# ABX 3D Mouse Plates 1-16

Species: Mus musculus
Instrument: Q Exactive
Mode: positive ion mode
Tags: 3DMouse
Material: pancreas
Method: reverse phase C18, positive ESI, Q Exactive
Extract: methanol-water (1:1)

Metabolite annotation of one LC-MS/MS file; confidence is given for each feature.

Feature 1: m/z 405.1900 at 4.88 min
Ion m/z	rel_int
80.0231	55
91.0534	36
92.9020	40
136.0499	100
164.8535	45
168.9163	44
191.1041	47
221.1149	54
No confident match or formula.

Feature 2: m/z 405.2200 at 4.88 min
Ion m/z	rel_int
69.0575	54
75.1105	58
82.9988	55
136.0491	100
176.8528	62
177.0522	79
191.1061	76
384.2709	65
No confident match or formula.

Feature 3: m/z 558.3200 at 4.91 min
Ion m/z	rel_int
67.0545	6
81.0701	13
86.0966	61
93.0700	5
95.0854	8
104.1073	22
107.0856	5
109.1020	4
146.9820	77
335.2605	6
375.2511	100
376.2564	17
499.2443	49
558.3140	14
Likely formula C26H50NO8P ([M+Na]+, ion C26H50NNaO8P+).
Annotated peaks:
- 67.0545 C5H7+
- 81.0701 C6H9+
- 86.0966 C5H12N+
- 93.0700 C7H9+
- 95.0854 C7H11+
- 104.1073 C5H14NO+
- 107.0856 C8H11+
- 109.1020 C8H13+
- 146.9820 C2H5NaO4P+
- 375.2511 C21H36NaO4+
- 499.2443 C23H41NaO8P+ (loss of C3H9N)
- 558.3140 precursor

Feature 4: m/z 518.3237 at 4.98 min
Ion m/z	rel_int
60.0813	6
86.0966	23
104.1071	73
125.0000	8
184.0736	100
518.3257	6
LPC 18:3, C26H48NO7P, [M+H]+; lysophosphatidylcholine by its class-specific fragments.
Annotated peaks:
- 60.0813 C3H10N+
- 86.0966 C5H12N+
- 104.1071 C5H14NO+
- 125.0000 C2H6O4P+
- 184.0736 C5H15NO4P+
- 518.3257 precursor

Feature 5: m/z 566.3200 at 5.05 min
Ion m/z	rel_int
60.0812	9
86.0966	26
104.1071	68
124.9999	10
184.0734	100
The ion is C28H50NNaO7P+. Class: Glycerophospholipids.
Annotated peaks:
- 60.0812 C3H10N+
- 86.0966 C5H12N+
- 104.1071 C5H14NO+

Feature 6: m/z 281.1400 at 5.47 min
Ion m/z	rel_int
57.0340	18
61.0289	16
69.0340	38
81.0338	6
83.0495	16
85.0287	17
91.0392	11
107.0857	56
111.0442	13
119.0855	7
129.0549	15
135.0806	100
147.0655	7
The ion is C15H21O5+.
Possible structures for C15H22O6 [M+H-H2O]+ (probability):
- Cc1ccc(C2OC(CO)C(O)C(C(O)CO)O2)cc1C 0.18
- Cc1ccc(C2OCC(O)C(C(O)C(O)CO)O2)cc1C 0.08
- something else 0.74
Annotated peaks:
- 57.0340 C3H5O+
- 61.0289 C2H5O2+
- 69.0340 C4H5O+
- 81.0338 C5H5O+
- 83.0495 C5H7O+
- 85.0287 C4H5O2+
- 91.0392 C3H7O3+
- 107.0857 C8H11+
- 111.0442 C6H7O2+
- 119.0855 C9H11+
- 129.0549 C6H9O3+
- 135.0806 C9H11O+
- 147.0655 C6H11O4+

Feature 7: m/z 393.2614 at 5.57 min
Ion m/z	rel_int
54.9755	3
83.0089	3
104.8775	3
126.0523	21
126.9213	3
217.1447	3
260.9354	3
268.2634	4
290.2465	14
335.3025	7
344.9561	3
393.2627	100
Unassigned.

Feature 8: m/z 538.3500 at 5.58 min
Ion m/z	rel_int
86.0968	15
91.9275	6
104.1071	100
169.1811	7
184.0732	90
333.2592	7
[M+H]+ of LPC 18:1;O, C26H52NO8P.
Annotated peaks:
- 86.0968 C5H12N+
- 104.1071 C5H14NO+
- 184.0732 C5H15NO4P+

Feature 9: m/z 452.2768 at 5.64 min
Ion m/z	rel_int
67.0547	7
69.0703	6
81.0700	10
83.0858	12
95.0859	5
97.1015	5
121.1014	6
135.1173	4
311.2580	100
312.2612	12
Lipid: LPE 16:1 (C21H42NO7P, [M+H]+).
Annotated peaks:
- 67.0547 C5H7+
- 69.0703 C5H9+
- 81.0700 C6H9+
- 83.0858 C6H11+
- 95.0859 C7H11+
- 97.1015 C7H13+
- 121.1014 C9H13+
- 135.1173 C10H15+
- 311.2580 C19H35O3+

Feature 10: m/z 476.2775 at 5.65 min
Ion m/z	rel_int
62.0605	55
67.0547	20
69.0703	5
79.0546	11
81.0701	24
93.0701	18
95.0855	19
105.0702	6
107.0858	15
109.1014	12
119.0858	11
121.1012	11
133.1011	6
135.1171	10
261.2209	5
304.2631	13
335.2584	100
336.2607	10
LPE 18:3, C23H42NO7P, [M+H]+; lysophosphatidylethanolamine by its class-specific fragments.
Annotated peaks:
- 62.0605 C2H8NO+
- 67.0547 C5H7+
- 69.0703 C5H9+
- 79.0546 C6H7+
- 81.0701 C6H9+
- 93.0701 C7H9+
- 95.0855 C7H11+
- 105.0702 C8H9+
- 107.0858 C8H11+
- 109.1014 C8H13+
- 119.0858 C9H11+
- 121.1012 C9H13+
- 133.1011 C10H13+
- 135.1171 C10H15+
- 261.2209 C18H29O+
- 304.2631 C20H34NO+
- 335.2584 C21H35O3+

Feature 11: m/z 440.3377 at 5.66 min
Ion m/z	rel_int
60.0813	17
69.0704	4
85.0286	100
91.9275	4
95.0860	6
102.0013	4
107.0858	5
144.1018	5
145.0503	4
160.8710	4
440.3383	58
acylcarnitine; CAR 18:2;O; C25H45NO5; [M+H]+.
Annotated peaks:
- 60.0813 C3H10N+
- 69.0704 C5H9+
- 85.0286 C4H5O2+
- 95.0860 C7H11+
- 107.0858 C8H11+
- 144.1018 C7H14NO2+
- 145.0503 C6H9O4+
- 440.3383 precursor

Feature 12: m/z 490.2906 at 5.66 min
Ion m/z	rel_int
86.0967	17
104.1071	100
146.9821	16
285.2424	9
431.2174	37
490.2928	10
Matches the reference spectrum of LPC 14:0: C22H46NO7P, ion [M+Na]+.
Annotated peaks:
- 86.0967 C5H12N+
- 104.1071 C5H14NO+
- 146.9821 C2H5NaO4P+
- 285.2424 C17H33O3+
- 431.2174 C19H37NaO7P+ (loss of C3H9N)
- 490.2928 precursor
